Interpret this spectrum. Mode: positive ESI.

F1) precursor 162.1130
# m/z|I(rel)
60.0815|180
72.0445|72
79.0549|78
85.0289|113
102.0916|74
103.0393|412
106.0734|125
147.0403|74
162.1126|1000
Composition C7H16NO3+; not identified further. Confidence 1.00. RT 354 s.
Annotated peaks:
- 60.0815 C3H10N+
- 72.0445 C3H6NO+ loss of C4H10O2
- 79.0549 C6H7+ loss of CH9NO3
- 85.0289 C4H5O2+ loss of C3H11NO
- 102.0916 C5H12NO+ loss of C2H4O2
- 103.0393 C4H7O3+ loss of C3H9N
- 162.1126 precursor

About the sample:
Instrument: Q Exactive Plus
Study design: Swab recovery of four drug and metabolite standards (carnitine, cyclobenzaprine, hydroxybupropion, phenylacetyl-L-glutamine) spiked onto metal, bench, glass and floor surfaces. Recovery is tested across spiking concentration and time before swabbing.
Run type: standard
Material: carnitine
Dose: 100 uM
Data set: Swabbing Project Massive Documents data
MassIVE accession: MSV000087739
